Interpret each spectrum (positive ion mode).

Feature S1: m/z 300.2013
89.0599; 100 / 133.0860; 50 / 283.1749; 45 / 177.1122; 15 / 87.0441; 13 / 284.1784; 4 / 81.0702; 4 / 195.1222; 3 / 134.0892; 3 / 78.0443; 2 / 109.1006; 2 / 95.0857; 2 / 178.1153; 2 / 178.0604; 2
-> C12H26O7, seen as [M+NH4]+; assigned to Hexaethylene glycol, OCCOCCOCCOCCOCCOCCO. Likely class: Organooxygen compounds. Confidence 0.93. tR 0.2 min.
Peaks:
  283.1749 C12H27O7+ (loss of NH3)
  133.0860 C6H13O3+ (*CCOCCOCCO)
  89.0599 C4H9O2+ (*CCOCCO)
  87.0441 C4H7O2+
Structure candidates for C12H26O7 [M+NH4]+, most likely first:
  Hexaethylene glycol, OCCOCCOCCOCCOCCOCCO (0.93)
  something else (0.07)

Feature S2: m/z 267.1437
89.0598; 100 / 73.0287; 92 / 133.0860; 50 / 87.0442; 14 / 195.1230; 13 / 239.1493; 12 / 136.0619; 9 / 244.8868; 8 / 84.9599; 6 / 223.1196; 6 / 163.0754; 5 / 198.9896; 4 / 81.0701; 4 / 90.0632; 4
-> C11H23O7+; most likely C11H22O7 as [M+H]+. No structure assigned. Likely class: Carboxylic acids and derivatives. Confidence 0.98. tR 0.2 min.
Peaks:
  239.1493 C10H23O6+ (loss of CO)
  195.1230 C8H19O5+ (loss of C3H4O2)
  163.0754 C10H11O2+
  133.0860 C6H13O3+
  89.0598 C4H9O2+
  87.0442 C4H7O2+
  81.0701 C6H9+
  73.0287 C3H5O2+
Structure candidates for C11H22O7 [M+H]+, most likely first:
  O=COCCOCCOCCOCCOCCO (in silico) (0.22)
  something else (0.78)

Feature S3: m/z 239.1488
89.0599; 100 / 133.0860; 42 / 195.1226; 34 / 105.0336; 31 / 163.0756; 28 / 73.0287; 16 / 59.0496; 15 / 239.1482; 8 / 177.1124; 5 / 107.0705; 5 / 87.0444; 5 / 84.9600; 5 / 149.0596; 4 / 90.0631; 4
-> The ion is C10H23O6+. Likely class: Organooxygen compounds. Possibly formed in the source. Confidence 1.00. tR 0.2 min.
Peaks:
  239.1482 C10H23O6+ (precursor)
  195.1226 C8H19O5+ (loss of C2H4O)
  177.1124 C8H17O4+ (loss of C2H6O2)
  133.0860 C6H13O3+
  107.0705 C4H11O3+
  105.0336 C7H5O+
  89.0599 C4H9O2+
  87.0444 C4H7O2+
  73.0287 C3H5O2+
  59.0496 C3H7O+

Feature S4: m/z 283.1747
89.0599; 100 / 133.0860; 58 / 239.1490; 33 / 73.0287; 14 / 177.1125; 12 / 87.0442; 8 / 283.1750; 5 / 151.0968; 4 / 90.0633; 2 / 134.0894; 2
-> Neutral formula C12H26O7 ([M+H]+); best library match Hexaethylene glycol, SMILES OCCOCCOCCOCCOCCOCCO. Belongs to Organooxygen compounds. Co-elutes with S1, which gives this ion as a fragment: possibly formed in the source. tR 0.2 min.
Peaks:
  283.1750 C12H27O7+ (precursor)
  239.1490 C10H23O6+ (loss of C2H4O)
  177.1125 C8H17O4+ (*CCOCCOCCOCCO)
  151.0968 C6H15O4+ (*OCCOCCOCCO)
  133.0860 C6H13O3+ (*CCOCCOCCO)
  89.0599 C4H9O2+ (*CCOCCO)
  87.0442 C4H7O2+

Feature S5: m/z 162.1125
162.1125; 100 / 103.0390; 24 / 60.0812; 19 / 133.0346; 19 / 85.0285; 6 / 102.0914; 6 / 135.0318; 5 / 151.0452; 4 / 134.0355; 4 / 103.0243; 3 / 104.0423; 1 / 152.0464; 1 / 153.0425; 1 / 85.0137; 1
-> The ion is C7H16NO3+. Likely class: Organonitrogen compounds. Confidence 1.00. tR 0.3 min.
Peaks:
  162.1125 C7H16NO3+ (precursor)
  103.0390 C4H7O3+ (loss of C3H9N)
  102.0914 C5H12NO+ (loss of C2H4O2)
  85.0285 C4H5O2+ (loss of C3H11NO)
  60.0812 C3H10N+

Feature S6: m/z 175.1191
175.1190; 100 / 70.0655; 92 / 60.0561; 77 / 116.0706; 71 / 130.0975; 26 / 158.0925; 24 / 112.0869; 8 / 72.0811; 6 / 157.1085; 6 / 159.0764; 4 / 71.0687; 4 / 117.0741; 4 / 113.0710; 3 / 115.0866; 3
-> Level 2: Arginine | C6H14N4O2 | [M+H]+ | N=C(N)NCCCC(N)C(=O)O. Compound class: Organic acids and derivatives > Carboxylic acids and derivatives. tR 0.3 min.
Peaks:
  175.1190 C6H15N4O2+ (precursor)
  158.0925 C6H12N3O2+ (loss of NH3)
  157.1085 C6H13N4O+ (loss of H2O)
  130.0975 C5H12N3O+ (loss of CH3NO)
  116.0706 C5H10NO2+ (*CCCC(N)C(=O)O)
  115.0866 C5H11N2O+ (loss of CH4N2O)
  113.0710 C5H9N2O+ (loss of CH6N2O)
  112.0869 C5H10N3+ (loss of CH5NO2)
  72.0811 C4H10N+
  70.0655 C4H8N+

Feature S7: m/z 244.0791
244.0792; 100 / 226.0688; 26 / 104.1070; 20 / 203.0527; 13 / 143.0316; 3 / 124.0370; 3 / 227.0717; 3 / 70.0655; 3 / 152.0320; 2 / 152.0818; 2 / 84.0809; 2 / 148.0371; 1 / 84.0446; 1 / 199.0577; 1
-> C8H15NNaO6+; most likely C8H15NO6 as [M+Na]+. No structure assigned. Likely class: Organooxygen compounds. Confidence 0.98. tR 0.3 min.
Peaks:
  244.0792 C8H15NNaO6+ (precursor)
  226.0688 C8H13NNaO5+ (loss of H2O)
  203.0527 C6H12NaO6+ (loss of C2H3N)
  199.0577 C7H12NaO5+ (loss of CH3NO)
  152.0320 C5H7NNaO3+ (loss of C3H8O3)
  143.0316 C4H8NaO4+
  124.0370 C4H7NNaO2+
  104.1070 C5H14NO+
  84.0809 C5H10N+
  84.0446 C4H6NO+
  70.0655 C4H8N+
Structure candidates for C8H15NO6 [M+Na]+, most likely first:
  N-acetylglucosamine, CC(=O)NC1C(O)OC(CO)C(O)C1O (0.06)
  N#CCC(O)C(O)C(O)C(O)C(O)CO (in silico) (0.05)
  N-Acetyl-D-Mannosamine, CC(=O)NC(C=O)C(O)C(O)C(O)CO (0.04)
  2-ethanimidoyl-6-(hydroxymethyl)oxane-2,3,4,5-tetrol, CC(=N)C1(O)OC(CO)C(O)C(O)C1O (0.03)
  something else (0.82)

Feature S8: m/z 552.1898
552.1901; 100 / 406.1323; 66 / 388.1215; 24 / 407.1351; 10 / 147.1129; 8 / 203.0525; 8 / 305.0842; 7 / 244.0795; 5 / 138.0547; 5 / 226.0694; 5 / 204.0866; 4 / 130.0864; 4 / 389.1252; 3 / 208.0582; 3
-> C20H35NO15, [M+Na]+: Glycan H-Trisaccharide or an isomer (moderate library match). CC(=O)NC1C(O)OC(CO)C(OC2OC(CO)C(O)C(O)C2OC2OC(C)C(O)C(O)C2O)C1O Could also be Glycan Le-X Trisaccharide (CC(=O)NC1C(O)OC(CO)C(OC2OC(CO)C(O)C(O)C2O)C1OC1OC(C)C(O)C(O)C1O). Class: Organic oxygen compounds > Organooxygen compounds. tR 0.3 min.
Peaks:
  552.1901 C20H35NNaO15+ (precursor)
  406.1323 C14H25NNaO11+
  388.1215 C14H23NNaO10+
  305.0842 C10H18NaO9+
  244.0795 C8H15NNaO6+
  226.0694 C8H13NNaO5+
  208.0582 C8H11NNaO4+
  203.0525 C6H12NaO6+

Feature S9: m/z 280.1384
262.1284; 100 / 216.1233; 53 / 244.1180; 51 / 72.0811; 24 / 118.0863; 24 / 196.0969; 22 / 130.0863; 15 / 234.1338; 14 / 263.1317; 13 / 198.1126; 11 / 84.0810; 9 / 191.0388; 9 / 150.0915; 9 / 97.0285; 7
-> C11H22NO7+; most likely C11H21NO7 as [M+H]+. No structure assigned. Likely class: Carboxylic acids and derivatives. Confidence 0.90. tR 0.3 min.
Peaks:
  262.1284 C11H20NO6+ (loss of H2O)
  244.1180 C11H18NO5+ (loss of 2 H2O)
  234.1338 C10H20NO5+ (loss of CH2O2)
  216.1233 C10H18NO4+ (loss of CH2O2 + H2O)
  198.1126 C10H16NO3+ (loss of CH6O4)
  196.0969 C10H14NO3+ (loss of CH8O4)
  150.0915 C9H12NO+
  130.0863 C6H12NO2+
  118.0863 C5H12NO2+
  97.0285 C5H5O2+
  84.0810 C5H10N+
  72.0811 C4H10N+
Structure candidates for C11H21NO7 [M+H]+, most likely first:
  N-(1-deoxy-fructopyranos-1-yl)-valine betaine, CC(C)C(NCC1(O)OCC(O)C(O)C1O)C(=O)O (0.16)
  N-(1-Deoxy-1-fructosyl)valine, CC(C)C(NCC1(O)OC(CO)C(O)C1O)C(=O)O (0.13)
  CC(C)C(NCC(=O)C(O)C(O)C(O)CO)C(=O)O (0.11)
  something else (0.60)

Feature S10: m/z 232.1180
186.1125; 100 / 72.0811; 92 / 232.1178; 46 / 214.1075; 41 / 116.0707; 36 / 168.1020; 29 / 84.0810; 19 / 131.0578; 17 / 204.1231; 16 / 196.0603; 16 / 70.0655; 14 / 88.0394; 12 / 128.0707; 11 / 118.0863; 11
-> The ion is C10H18NO5+. Likely class: Carboxylic acids and derivatives. Confidence 0.99. tR 0.3 min.
Peaks:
  232.1178 C10H18NO5+ (precursor)
  214.1075 C10H16NO4+ (loss of H2O)
  204.1231 C9H18NO4+ (loss of CO)
  186.1125 C9H16NO3+ (loss of CH2O2)
  168.1020 C9H14NO2+ (loss of CH2O2 + H2O)
  128.0707 C6H10NO2+
  118.0863 C5H12NO2+
  116.0707 C5H10NO2+
  88.0394 C3H6NO2+
  84.0810 C5H10N+
  72.0811 C4H10N+
  70.0655 C4H8N+

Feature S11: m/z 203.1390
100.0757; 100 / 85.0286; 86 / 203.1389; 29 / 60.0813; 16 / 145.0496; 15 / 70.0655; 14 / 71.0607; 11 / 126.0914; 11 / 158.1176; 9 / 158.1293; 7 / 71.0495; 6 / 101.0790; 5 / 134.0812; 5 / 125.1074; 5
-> The ion is C9H19N2O3+. Confidence 0.98. tR 0.4 min.
Peaks:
  203.1389 C9H19N2O3+ (precursor)
  158.1176 C8H16NO2+ (loss of CH3NO)
  134.0812 C5H12NO3+ (loss of C4H7N)
  126.0914 C7H12NO+ (loss of C2H7NO2)
  125.1074 C7H13N2+ (loss of C2H6O3)
  100.0757 C5H10NO+
  85.0286 C4H5O2+
  71.0607 C3H7N2+
  71.0495 C4H7O+
  70.0655 C4H8N+
  60.0813 C3H10N+

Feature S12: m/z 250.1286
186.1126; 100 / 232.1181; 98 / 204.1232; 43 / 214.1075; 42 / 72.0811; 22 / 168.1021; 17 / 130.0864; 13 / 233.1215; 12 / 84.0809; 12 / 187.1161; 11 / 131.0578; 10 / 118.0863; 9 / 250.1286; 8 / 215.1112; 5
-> C10H20NO6+; most likely C10H19NO6 as [M+H]+. No structure assigned. Likely class: Carboxylic acids and derivatives. Confidence 0.99. tR 0.4 min.
Peaks:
  250.1286 C10H20NO6+ (precursor)
  232.1181 C10H18NO5+ (loss of H2O)
  214.1075 C10H16NO4+ (loss of 2 H2O)
  204.1232 C9H18NO4+ (loss of CH2O2)
  186.1126 C9H16NO3+ (loss of CH2O2 + H2O)
  168.1021 C9H14NO2+ (loss of CH6O4)
  130.0864 C6H12NO2+
  118.0863 C5H12NO2+
  84.0809 C5H10N+
  72.0811 C4H10N+
Structure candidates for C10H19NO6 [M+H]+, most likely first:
  CC(C)C(NCC1(O)OCC(O)C1O)C(=O)O (in silico) (0.14)
  CC(C)C(NCC(=O)C(O)C(O)CO)C(=O)O (0.13)
  O=C(O)CCCCNCC1(O)OCC(O)C1O (0.04)
  something else (0.69)

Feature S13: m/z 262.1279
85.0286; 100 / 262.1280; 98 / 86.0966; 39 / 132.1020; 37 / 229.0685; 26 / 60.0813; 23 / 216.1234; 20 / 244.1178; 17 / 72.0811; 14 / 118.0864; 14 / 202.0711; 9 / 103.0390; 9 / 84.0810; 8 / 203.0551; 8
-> [M+H]+ of CAR 4:1;O2, C11H19NO6 (rule-based lipid annotation). May be an in-source fragment of S9. tR 0.4 min.
Peaks:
  262.1280 C11H20NO6+ (precursor)
  244.1178 C11H18NO5+ (loss of H2O)
  216.1234 C10H18NO4+ (loss of CH2O2)
  203.0551 C8H11O6+ (loss of C3H9N)
  202.0711 C8H12NO5+ (loss of C3H8O)
  132.1020 C6H14NO2+
  118.0864 C5H12NO2+
  103.0390 C4H7O3+
  86.0966 C5H12N+
  85.0286 C4H5O2+
  84.0810 C5H10N+
  72.0811 C4H10N+
  60.0813 C3H10N+

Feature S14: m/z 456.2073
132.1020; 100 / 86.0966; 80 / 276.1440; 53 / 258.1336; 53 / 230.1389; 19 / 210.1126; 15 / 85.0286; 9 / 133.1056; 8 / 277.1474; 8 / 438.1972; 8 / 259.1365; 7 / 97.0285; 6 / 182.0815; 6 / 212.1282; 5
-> C18H34NO12+; most likely C18H33NO12 as [M+H]+. No structure assigned. Confidence 0.94. tR 0.4 min.
Peaks:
  438.1972 C18H32NO11+ (loss of H2O)
  276.1440 C12H22NO6+
  258.1336 C12H20NO5+
  230.1389 C11H20NO4+
  212.1282 C11H18NO3+
  210.1126 C11H16NO3+
  182.0815 C9H12NO3+
  132.1020 C6H14NO2+
  97.0285 C5H5O2+
  86.0966 C5H12N+
  85.0286 C4H5O2+
Structure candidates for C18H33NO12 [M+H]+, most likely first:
  CC(C)CC(NCC1(O)OC(CO)C(OC2OC(CO)C(O)C(O)C2O)C1O)C(=O)O (0.10)
  CC(C)CC(NCC1(O)OCC(O)C(OC2OC(CO)C(O)C(O)C2O)C1O)C(=O)O (0.08)
  something else (0.82)

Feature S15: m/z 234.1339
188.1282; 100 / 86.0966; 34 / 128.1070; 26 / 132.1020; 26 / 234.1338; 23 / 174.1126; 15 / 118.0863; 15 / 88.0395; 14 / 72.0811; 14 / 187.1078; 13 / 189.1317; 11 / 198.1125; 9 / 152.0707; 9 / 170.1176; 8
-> C10H20NO5+; most likely C10H19NO5 as [M+H]+. No structure assigned. Likely class: Carboxylic acids and derivatives. Confidence 0.95. tR 0.4 min.
Peaks:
  234.1338 C10H20NO5+ (precursor)
  198.1125 C10H16NO3+ (loss of 2 H2O)
  188.1282 C9H18NO3+ (loss of CH2O2)
  174.1126 C8H16NO3+ (loss of C2H4O2)
  170.1176 C9H16NO2+ (loss of CH2O2 + H2O)
  152.0707 C8H10NO2+ (loss of C2H10O3)
  132.1020 C6H14NO2+
  128.1070 C7H14NO+
  118.0863 C5H12NO2+
  88.0395 C3H6NO2+
  86.0966 C5H12N+
  72.0811 C4H10N+
Structure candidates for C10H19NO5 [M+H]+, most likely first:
  CC(C)CC(NCC(O)CC(=O)O)C(=O)O (in silico) (0.11)
  CC(C)CC(NC(=O)CC(O)CO)C(=O)O (in silico) (0.03)
  something else (0.86)

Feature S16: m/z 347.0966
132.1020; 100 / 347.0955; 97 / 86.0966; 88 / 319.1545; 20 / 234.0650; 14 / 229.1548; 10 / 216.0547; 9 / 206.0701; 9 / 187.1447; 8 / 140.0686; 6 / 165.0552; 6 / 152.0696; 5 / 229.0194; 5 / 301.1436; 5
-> Not annotated. tR 0.4 min.

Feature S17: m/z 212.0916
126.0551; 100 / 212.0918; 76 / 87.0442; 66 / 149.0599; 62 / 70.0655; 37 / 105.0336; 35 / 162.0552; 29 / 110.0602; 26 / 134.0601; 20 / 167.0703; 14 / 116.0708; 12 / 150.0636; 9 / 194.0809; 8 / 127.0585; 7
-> The ion is C10H14NO4+. Confidence 0.99. tR 0.4 min.
Peaks:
  212.0918 C10H14NO4+ (precursor)
  194.0809 C10H12NO3+ (loss of H2O)
  167.0703 C9H11O3+ (loss of CH3NO)
  162.0552 C9H8NO2+ (loss of CH6O2)
  149.0599 C9H9O2+ (loss of CH5NO2)
  134.0601 C8H8NO+ (loss of C2H6O3)
  126.0551 C6H8NO2+ (loss of C4H6O2)
  116.0708 C5H10NO2+ (loss of C5H4O2)
  110.0602 C6H8NO+
  105.0336 C7H5O+
  87.0442 C4H7O2+
  70.0655 C4H8N+
Structure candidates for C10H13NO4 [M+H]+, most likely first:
  4-(3-hydroxy-2-methyl-4-oxo-1-pyridinyl)butanoic acid, Cc1c(O)c(=O)ccn1CCCC(=O)O (0.26)
  something else (0.74)

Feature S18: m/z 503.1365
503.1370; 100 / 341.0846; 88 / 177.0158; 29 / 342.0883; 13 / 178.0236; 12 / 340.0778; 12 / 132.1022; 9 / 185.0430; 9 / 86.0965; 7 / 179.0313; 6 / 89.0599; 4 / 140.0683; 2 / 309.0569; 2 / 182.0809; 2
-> C19H28NaO14+; most likely C19H28O14 as [M+Na]+. No structure assigned. Likely class: Organooxygen compounds. Confidence 0.98. tR 0.4 min.
Peaks:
  503.1370 C19H28NaO14+ (precursor)
  341.0846 C13H18NaO9+
  340.0778 C13H17NaO9+•
  185.0430 C6H10NaO5+
  179.0313 C7H8NaO4+
  178.0236 C7H7NaO4+•
  177.0158 C7H6NaO4+
  89.0599 C4H9O2+
Structure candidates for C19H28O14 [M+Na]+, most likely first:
  COc1cc(O)cc(OC2OC(CO)C(O)C(O)C2O)c1OC1OC(CO)C(O)C(O)C1O (in silico) (0.11)
  COc1c(OC2OC(CO)C(O)C(O)C2O)ccc(OC2OC(CO)C(O)C(O)C2O)c1O (in silico) (0.04)
  COc1cc(OC2OC(CO)C(O)C(O)C2O)cc(O)c1OC1OC(CO)C(O)C(O)C1O (in silico) (0.04)
  something else (0.81)

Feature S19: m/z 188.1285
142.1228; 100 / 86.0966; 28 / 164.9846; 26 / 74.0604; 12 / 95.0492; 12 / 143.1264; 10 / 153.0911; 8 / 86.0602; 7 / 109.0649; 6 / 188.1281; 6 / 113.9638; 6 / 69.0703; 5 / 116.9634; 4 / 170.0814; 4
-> The ion is C9H18NO3+. Likely class: Carboxylic acids and derivatives. Possibly formed in the source. Confidence 1.00. tR 0.4 min.
Peaks:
  188.1281 C9H18NO3+ (precursor)
  153.0911 C9H13O2+ (loss of H2O + NH3)
  142.1228 C8H16NO+ (loss of CH2O2)
  109.0649 C7H9O+ (loss of C2H9NO2)
  95.0492 C6H7O+ (loss of C3H11NO2)
  86.0966 C5H12N+
  86.0602 C4H8NO+
  74.0604 C3H8NO+
  69.0703 C5H9+

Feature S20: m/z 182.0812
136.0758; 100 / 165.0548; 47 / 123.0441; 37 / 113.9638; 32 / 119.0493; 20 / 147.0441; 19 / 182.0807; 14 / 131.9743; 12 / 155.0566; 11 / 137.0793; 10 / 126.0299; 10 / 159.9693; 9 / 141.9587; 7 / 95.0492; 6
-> Level 3: C9H11NO3 | [M+H]+ | Tyrosine or isomer | NC(Cc1ccc(O)cc1)C(=O)O. Class: Organic acids and derivatives / Carboxylic acids and derivatives. tR 0.5 min.
Peaks:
  182.0807 C9H12NO3+ (precursor)
  165.0548 C9H9O3+ (loss of NH3)
  147.0441 C9H7O2+ (loss of H2O + NH3)
  136.0758 C8H10NO+ (loss of CH2O2)
  123.0441 C7H7O2+ (loss of C2H5NO)
  119.0493 C8H7O+ (loss of CH5NO2)
  95.0492 C6H7O+ (loss of C3H5NO2)

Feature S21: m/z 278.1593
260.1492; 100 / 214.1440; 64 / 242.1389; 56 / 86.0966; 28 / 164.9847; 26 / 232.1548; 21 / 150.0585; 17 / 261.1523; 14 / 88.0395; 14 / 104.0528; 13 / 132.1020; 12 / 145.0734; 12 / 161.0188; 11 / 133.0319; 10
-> C12H24NO6+; most likely C12H23NO6 as [M+H]+. No structure assigned. Confidence 0.94. tR 0.5 min.
Peaks:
  260.1492 C12H22NO5+ (loss of H2O)
  242.1389 C12H20NO4+ (loss of 2 H2O)
  232.1548 C11H22NO4+ (loss of CH2O2)
  214.1440 C11H20NO3+ (loss of CH2O2 + H2O)
  132.1020 C6H14NO2+
  88.0395 C3H6NO2+
  86.0966 C5H12N+

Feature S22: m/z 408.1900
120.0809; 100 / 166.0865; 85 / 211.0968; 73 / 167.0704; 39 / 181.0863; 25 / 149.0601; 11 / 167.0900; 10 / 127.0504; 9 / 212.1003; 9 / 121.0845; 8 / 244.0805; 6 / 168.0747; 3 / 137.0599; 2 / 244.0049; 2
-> Unknown. tR 0.5 min.

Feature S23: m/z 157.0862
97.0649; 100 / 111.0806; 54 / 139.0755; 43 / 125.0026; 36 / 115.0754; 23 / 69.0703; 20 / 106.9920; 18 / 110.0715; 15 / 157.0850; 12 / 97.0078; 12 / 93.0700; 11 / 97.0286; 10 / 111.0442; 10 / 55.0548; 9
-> The ion is C8H13O3+. Confidence 1.00. tR 0.5 min.
Peaks:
  157.0850 C8H13O3+ (precursor)
  139.0755 C8H11O2+ (loss of H2O)
  115.0754 C6H11O2+ (loss of C2H2O)
  111.0806 C7H11O+ (loss of CH2O2)
  111.0442 C6H7O2+ (loss of C2H6O)
  97.0649 C6H9O+ (loss of C2H4O2)
  97.0286 C5H5O2+ (loss of C3H8O)
  93.0700 C7H9+ (loss of CH2O2 + H2O)
  69.0703 C5H9+ (loss of C3H4O3)
  55.0548 C4H7+

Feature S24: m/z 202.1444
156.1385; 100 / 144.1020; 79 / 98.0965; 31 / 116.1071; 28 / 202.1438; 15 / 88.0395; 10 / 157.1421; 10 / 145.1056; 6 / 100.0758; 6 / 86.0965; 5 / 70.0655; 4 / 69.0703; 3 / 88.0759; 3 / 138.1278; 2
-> C10H20NO3+; most likely C10H19NO3 as [M+H]+. No structure assigned. Likely class: Carboxylic acids and derivatives. Confidence 0.96. tR 0.5 min.
Peaks:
  202.1438 C10H20NO3+ (precursor)
  156.1385 C9H18NO+ (loss of CH2O2)
  144.1020 C7H14NO2+ (loss of C3H6O)
  116.1071 C6H14NO+ (loss of C4H6O2)
  100.0758 C5H10NO+
  98.0965 C6H12N+
  88.0395 C3H6NO2+
  86.0965 C5H12N+
Structure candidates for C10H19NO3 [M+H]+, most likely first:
  CC(=O)CCNC(CC(C)C)C(=O)O (in silico) (0.07)
  CCC(C)C(NCCC(C)=O)C(=O)O (in silico) (0.05)
  something else (0.88)

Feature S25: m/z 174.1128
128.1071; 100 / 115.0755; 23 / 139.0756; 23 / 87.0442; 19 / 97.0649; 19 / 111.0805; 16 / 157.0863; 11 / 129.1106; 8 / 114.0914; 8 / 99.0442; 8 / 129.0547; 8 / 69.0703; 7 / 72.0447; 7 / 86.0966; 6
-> C8H16NO3+; most likely C8H15NO3 as [M+H]+. No structure assigned. Confidence 0.78. tR 0.5 min.
Peaks:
  157.0863 C8H13O3+ (loss of NH3)
  139.0756 C8H11O2+ (loss of H2O + NH3)
  129.0547 C6H9O3+ (loss of C2H7N)
  128.1071 C7H14NO+ (loss of CH2O2)
  115.0755 C6H11O2+ (loss of C2H5NO)
  114.0914 C6H12NO+ (loss of C2H4O2)
  111.0805 C7H11O+ (loss of CH5NO2)
  99.0442 C5H7O2+ (loss of C3H9NO)
  97.0649 C6H9O+ (loss of C2H7NO2)
  87.0442 C4H7O2+ (loss of C4H9NO)
  86.0966 C5H12N+ (loss of C3H4O3)
  72.0447 C3H6NO+
  69.0703 C5H9+

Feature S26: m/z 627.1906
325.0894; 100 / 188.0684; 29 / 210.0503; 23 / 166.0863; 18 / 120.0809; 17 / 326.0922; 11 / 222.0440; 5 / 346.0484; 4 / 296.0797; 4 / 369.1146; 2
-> Unknown. tR 0.5 min.

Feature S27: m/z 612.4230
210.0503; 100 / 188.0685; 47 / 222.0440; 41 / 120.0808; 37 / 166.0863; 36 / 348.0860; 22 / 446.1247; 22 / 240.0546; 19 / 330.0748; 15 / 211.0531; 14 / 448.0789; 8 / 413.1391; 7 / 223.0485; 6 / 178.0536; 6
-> No confident match or formula. tR 0.5 min.

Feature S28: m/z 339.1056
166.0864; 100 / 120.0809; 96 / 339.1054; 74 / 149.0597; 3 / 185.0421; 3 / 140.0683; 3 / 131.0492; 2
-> Unknown. tR 0.6 min.

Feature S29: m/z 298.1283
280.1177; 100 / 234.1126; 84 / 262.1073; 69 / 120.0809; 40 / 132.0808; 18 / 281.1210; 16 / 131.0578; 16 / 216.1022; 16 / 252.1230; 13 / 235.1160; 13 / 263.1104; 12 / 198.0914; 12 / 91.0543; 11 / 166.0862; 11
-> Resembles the [M+H]+ spectrum of a known compound (O=CC(NC(Cc1ccccc1)C(=O)O)C(O)C(O)C(O)CO, m/z 328.1391); the precursor differs by -CH2O. Ion C14H20NO6+, neutral C14H19NO6. The scaffold is a hypothesis. tR 0.6 min.
Peaks:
  280.1177 C14H18NO5+ (loss of H2O)
  262.1073 C14H16NO4+ (loss of 2 H2O)
  252.1230 C13H18NO4+ (loss of CH2O2)
  234.1126 C13H16NO3+ (loss of CH2O2 + H2O)
  216.1022 C13H14NO2+ (loss of CH6O4)
  198.0914 C13H12NO+
  166.0862 C9H12NO2+
  132.0808 C9H10N+
  120.0809 C8H10N+
  91.0543 C7H7+

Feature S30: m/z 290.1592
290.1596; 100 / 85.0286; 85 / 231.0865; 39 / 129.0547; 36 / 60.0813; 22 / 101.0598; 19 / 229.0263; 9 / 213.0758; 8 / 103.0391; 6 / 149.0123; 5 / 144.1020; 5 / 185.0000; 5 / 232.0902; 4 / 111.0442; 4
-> CAR 6:1;O2, C13H23NO6, [M+H]+; acylcarnitine by its class-specific fragments. tR 0.6 min.
Peaks:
  290.1596 C13H24NO6+ (precursor)
  231.0865 C10H15O6+ (loss of C3H9N)
  213.0758 C10H13O5+ (loss of C3H11NO)
  144.1020 C7H14NO2+
  129.0547 C6H9O3+
  111.0442 C6H7O2+
  103.0391 C4H7O3+
  101.0598 C5H9O2+
  85.0286 C4H5O2+
  60.0813 C3H10N+

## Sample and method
Species: Homo sapiens
Instrument: Q Exactive
Run details: material: feces; time: day 3; method: C18 reverse phase, positive ESI, Q Exactive; extract: ethanol-water (9:1)
Accession: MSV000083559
